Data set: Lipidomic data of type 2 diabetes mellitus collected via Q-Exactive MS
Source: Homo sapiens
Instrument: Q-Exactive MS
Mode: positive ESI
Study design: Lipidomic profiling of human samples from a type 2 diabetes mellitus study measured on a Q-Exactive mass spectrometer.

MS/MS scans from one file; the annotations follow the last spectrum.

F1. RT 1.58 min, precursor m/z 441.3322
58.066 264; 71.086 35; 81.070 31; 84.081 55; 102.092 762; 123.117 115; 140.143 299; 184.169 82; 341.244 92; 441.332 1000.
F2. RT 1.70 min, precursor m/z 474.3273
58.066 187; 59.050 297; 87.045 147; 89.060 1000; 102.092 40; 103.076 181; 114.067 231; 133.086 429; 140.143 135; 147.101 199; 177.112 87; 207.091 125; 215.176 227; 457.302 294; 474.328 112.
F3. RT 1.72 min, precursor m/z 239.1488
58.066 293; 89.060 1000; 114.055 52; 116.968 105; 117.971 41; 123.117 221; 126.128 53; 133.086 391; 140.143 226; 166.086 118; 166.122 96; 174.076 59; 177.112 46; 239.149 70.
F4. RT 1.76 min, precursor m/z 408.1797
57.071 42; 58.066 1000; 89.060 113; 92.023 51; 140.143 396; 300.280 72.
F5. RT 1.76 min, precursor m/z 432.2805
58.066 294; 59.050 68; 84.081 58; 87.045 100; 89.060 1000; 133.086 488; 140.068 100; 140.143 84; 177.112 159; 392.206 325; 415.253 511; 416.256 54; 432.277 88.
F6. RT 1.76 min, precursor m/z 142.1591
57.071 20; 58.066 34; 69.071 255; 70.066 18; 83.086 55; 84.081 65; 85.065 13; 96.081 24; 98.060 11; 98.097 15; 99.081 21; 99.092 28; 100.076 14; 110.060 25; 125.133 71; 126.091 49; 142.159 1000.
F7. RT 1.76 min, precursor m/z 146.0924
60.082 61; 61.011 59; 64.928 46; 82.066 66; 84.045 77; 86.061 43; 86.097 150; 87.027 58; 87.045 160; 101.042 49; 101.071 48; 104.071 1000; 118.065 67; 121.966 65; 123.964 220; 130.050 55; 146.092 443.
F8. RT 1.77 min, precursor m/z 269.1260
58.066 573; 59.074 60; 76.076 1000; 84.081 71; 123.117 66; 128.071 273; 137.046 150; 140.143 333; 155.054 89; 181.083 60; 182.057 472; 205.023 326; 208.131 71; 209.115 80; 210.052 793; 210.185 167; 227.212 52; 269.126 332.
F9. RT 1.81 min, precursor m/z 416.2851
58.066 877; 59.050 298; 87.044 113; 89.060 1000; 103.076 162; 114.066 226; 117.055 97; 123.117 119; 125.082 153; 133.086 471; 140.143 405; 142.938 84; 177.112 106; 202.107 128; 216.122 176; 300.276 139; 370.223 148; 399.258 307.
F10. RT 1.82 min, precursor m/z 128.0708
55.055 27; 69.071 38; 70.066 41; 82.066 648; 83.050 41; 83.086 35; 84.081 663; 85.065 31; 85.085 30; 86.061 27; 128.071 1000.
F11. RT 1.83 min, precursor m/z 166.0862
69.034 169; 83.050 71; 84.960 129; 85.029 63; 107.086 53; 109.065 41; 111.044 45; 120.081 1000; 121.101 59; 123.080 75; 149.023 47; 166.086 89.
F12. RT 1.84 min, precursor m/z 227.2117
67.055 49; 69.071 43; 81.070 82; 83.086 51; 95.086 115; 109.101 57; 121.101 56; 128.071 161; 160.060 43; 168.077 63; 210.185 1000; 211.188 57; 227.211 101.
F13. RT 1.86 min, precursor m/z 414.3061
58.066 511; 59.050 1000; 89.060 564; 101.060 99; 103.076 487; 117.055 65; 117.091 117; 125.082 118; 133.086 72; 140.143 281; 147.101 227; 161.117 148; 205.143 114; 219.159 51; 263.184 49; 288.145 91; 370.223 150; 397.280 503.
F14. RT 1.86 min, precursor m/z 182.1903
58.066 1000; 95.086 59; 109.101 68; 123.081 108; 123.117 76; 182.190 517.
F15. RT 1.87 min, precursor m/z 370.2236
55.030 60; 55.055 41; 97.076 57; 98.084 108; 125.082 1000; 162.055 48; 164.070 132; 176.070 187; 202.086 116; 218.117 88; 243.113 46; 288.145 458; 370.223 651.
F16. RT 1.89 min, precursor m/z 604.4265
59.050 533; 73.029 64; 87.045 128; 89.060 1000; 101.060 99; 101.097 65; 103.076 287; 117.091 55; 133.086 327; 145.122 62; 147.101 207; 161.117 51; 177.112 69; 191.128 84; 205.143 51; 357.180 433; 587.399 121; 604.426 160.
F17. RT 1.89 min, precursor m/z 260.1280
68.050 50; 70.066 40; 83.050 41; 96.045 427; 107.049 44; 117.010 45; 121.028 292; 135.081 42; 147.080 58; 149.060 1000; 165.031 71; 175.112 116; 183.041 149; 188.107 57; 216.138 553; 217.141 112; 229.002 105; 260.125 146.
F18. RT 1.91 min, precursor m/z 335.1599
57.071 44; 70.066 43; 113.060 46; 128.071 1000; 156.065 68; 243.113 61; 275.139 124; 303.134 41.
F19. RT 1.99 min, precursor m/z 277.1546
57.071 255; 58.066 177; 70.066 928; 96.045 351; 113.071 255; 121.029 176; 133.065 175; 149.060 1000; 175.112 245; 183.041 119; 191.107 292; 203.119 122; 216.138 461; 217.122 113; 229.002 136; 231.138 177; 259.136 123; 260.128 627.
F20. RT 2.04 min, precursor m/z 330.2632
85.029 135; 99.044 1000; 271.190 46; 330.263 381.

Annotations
F1 (441.3322): Ion C24H45N2O5+, likely [M+H]+ of C24H44N2O5; structure open. Likely class: Piperidines.
Candidates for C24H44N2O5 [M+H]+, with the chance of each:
CC1(C)CC(OC(=O)CCC(=O)OC2CC(C)(C)N(CCO)C(C)(C)C2)CC(C)(C)N1 (in silico): 12%
something else: 88%
Peaks:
58.066 C3H8N+
71.086 C5H11+
81.070 C6H9+
84.081 C5H10N+
102.092 C5H12NO+
123.117 C9H15+
140.143 C9H18N+
184.169 C11H22NO+
341.244 C18H33N2O4+
441.332 C24H45N2O5+ precursor
F2 (474.3273): Ion C21H48NO10+, likely [M+NH4]+ of C21H44O10; structure open. Likely class: Organooxygen compounds.
Candidates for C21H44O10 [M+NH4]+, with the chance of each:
CCOCCOCCOCCOCCOCCOCCOCCOCCOCCOC: 12%
something else: 88%
Peaks:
59.050 C3H7O+
87.045 C4H7O2+
89.060 C4H9O2+
103.076 C5H11O2+
133.086 C6H13O3+
147.101 C7H15O3+
177.112 C8H17O4+
457.302 C21H45O10+ loss of NH3
474.328 C21H48NO10+ precursor
F3 (239.1488): Ion C10H23O6+, likely [M+H]+ of C10H22O6; structure open.
Candidates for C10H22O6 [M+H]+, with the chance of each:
pentaethylene glycol, OCCOCCOCCOCCOCCO: 44%
something else: 56%
Peaks:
89.060 C4H9O2+
123.117 C9H15+
133.086 C6H13O3+
239.149 C10H23O6+ precursor
F4 (408.1797): [M+K]+ of C20H27N5O2: Cilostazol, O=C1CCc2cc(OCCCCc3nnnn3C3CCCCC3)ccc2N1. Likely class: Quinolines and derivatives. Another ion of the same compound would help confirm this.
Peaks:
57.071 C4H9+
58.066 C3H8N+
140.143 C9H18N+
F5 (432.2805): The ion is C18H42NO10+. Likely class: Organooxygen compounds.
Peaks:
59.050 C3H7O+
87.045 C4H7O2+
89.060 C4H9O2+
133.086 C6H13O3+
177.112 C8H17O4+
432.277 C18H42NO10+ precursor
F6 (142.1591): The ion is C9H20N+.
Peaks:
57.071 C4H9+ loss of C5H11N
58.066 C3H8N+ loss of C6H12
69.071 C5H9+ loss of C4H11N
70.066 C4H8N+ loss of C5H12
83.086 C6H11+ loss of C3H9N
84.081 C5H10N+ loss of C4H10
98.097 C6H12N+ loss of C3H8
125.133 C9H17+ loss of NH3
142.159 C9H20N+ precursor
F7 (146.0924): The ion is C5H12N3O2+. Likely class: Carboxylic acids and derivatives.
Peaks:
60.082 C3H10N+ loss of C2H2N2O2
84.045 C4H6NO+ loss of CH6N2O
86.061 C4H8NO+ loss of CH4N2O
87.045 C4H7O2+ loss of CH5N3
101.071 C4H9N2O+ loss of CH3NO
104.071 C4H10NO2+ loss of CH2N2
146.092 C5H12N3O2+ precursor
F8 (269.1260): The ion is C14H18N2NaO2+. Another ion of the same compound would help confirm this.
Peaks:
58.066 C3H8N+
76.076 C3H10NO+
84.081 C5H10N+
123.117 C9H15+
128.071 C6H10NO2+
182.057 C10H9NNaO+ loss of C4H9NO
210.052 C11H9NNaO2+ loss of C3H9N
269.126 C14H18N2NaO2+ precursor
F9 (416.2851): The ion is C18H42NO9+. Likely class: Organooxygen compounds.
Peaks:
59.050 C3H7O+
87.044 C4H7O2+
89.060 C4H9O2+
103.076 C5H11O2+
117.055 C5H9O3+
123.117 C9H15+
133.086 C6H13O3+
177.112 C8H17O4+
202.107 C9H16NO4+
F10 (128.0708): The ion is C6H10NO2+.
Peaks:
55.055 C4H7+ loss of C2H3NO2
69.071 C5H9+ loss of CHNO2
70.066 C4H8N+ loss of C2H2O2
82.066 C5H8N+ loss of CH2O2
83.050 C5H7O+ loss of CH3NO
84.081 C5H10N+ loss of CO2
85.065 C5H9O+ loss of HNCO
86.061 C4H8NO+ loss of C2H2O
128.071 C6H10NO2+ precursor
F11 (166.0862): Ion C9H12NO2+, likely [M+H]+ of C9H11NO2; structure open.
Candidates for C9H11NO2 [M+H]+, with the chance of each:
Phenylalanine, NC(Cc1ccccc1)C(=O)O: 19%
something else: 81%
Peaks:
69.034 C4H5O+ loss of C5H7NO
83.050 C5H7O+ loss of C4H5NO
85.029 C4H5O2+ loss of C5H7N
107.086 C8H11+ loss of CHNO2
109.065 C7H9O+ loss of C2H3NO
111.044 C6H7O2+ loss of C3H5N
120.081 C8H10N+ loss of CH2O2
123.080 C8H11O+ loss of HNCO
166.086 C9H12NO2+ precursor
F12 (227.2117): The ion is C13H27N2O+.
Peaks:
67.055 C5H7+
69.071 C5H9+
81.070 C6H9+
83.086 C6H11+
95.086 C7H11+
109.101 C8H13+
121.101 C9H13+
210.185 C13H24NO+ loss of NH3
227.211 C13H27N2O+ precursor
F13 (414.3061): The ion is C19H44NO8+. Likely class: Organooxygen compounds.
Peaks:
59.050 C3H7O+
89.060 C4H9O2+
101.060 C5H9O2+
103.076 C5H11O2+
117.055 C5H9O3+
117.091 C6H13O2+
133.086 C6H13O3+
147.101 C7H15O3+
161.117 C8H17O3+
205.143 C10H21O4+
219.159 C11H23O4+
F14 (182.1903): Ion C12H24N+, likely [M+H]+ of C12H23N; structure open.
Peaks:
58.066 C3H8N+
95.086 C7H11+ loss of C5H13N
109.101 C8H13+ loss of C4H11N
123.117 C9H15+ loss of C3H9N
182.190 C12H24N+ precursor
F15 (370.2236): Neutral formula C20H27N5O2 ([M+H]+); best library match Cilostazol, SMILES c1(CCCCOc2ccc3c(c2)CCC(=O)N3)nnnn1C1CCCCC1. A positional isomer or stereoisomer could give the same spectrum. Compound class: Quinolines and derivatives.
Peaks:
55.030 C2H3N2+
55.055 C4H7+
97.076 C5H9N2+
125.082 C5H9N4+
162.055 C9H8NO2+ (piece *Oc1ccc2c(c1)CCC(=O)N2)
164.070 C9H10NO2+ (piece *Oc1ccc2c(c1)CCC(=O)N2)
176.070 C10H10NO2+ (piece *COc1ccc2c(c1)CCC(=O)N2)
202.086 C12H12NO2+
218.117 C13H16NO2+ (piece *CCCCOc1ccc2c(c1)CCC(=O)N2)
243.113 C14H15N2O2+
370.223 C20H28N5O2+ precursor
F16 (604.4265): Ion C28H62NO12+, likely [M+NH4]+ of C28H58O12; structure open. Likely class: Organooxygen compounds.
Peaks:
59.050 C3H7O+
73.029 C3H5O2+
87.045 C4H7O2+
89.060 C4H9O2+
101.060 C5H9O2+
101.097 C6H13O+
103.076 C5H11O2+
117.091 C6H13O2+
133.086 C6H13O3+
145.122 C8H17O2+
147.101 C7H15O3+
177.112 C8H17O4+
191.128 C9H19O4+
205.143 C10H21O4+
604.426 C28H62NO12+ precursor
F17 (260.1280): The ion is C15H18NO3+.
Peaks:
68.050 C4H6N+
70.066 C4H8N+
83.050 C5H7O+
96.045 C5H6NO+
107.049 C7H7O+
121.028 C7H5O2+
135.081 C9H11O+
147.080 C10H11O+
149.060 C9H9O2+
175.112 C12H15O+ loss of C3H3NO2
216.138 C14H18NO+ loss of CO2
F18 (335.1599): Ion C17H23N2O5+, likely [M+H]+ of C17H22N2O5; structure open. Likely class: Carboxylic acids and derivatives.
Candidates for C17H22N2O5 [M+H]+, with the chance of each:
COC(=O)C(Cc1ccccc1)NC(=O)N1CCCC1C(=O)OC: 32%
something else: 68%
Peaks:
57.071 C4H9+
70.066 C4H8N+
113.060 C6H9O2+
128.071 C6H10NO2+
156.065 C7H10NO3+
243.113 C14H15N2O2+ loss of C3H8O3
275.139 C15H19N2O3+ loss of C2H4O2
F19 (277.1546): The ion is C15H21N2O3+.
Peaks:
57.071 C4H9+
58.066 C3H8N+
70.066 C4H8N+
96.045 C5H6NO+
113.071 C5H9N2O+
121.029 C7H5O2+
133.065 C9H9O+
149.060 C9H9O2+
175.112 C12H15O+
191.107 C12H15O2+ loss of C3H6N2O
203.119 C12H15N2O+ loss of C3H6O2
216.138 C14H18NO+ loss of CH3NO2
217.122 C14H17O2+ loss of CH4N2O
F20 (330.2632): The ion is C18H36NO4+. Likely class: Fatty Acyls.
Peaks:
85.029 C4H5O2+
99.044 C5H7O2+
330.263 C18H36NO4+ precursor
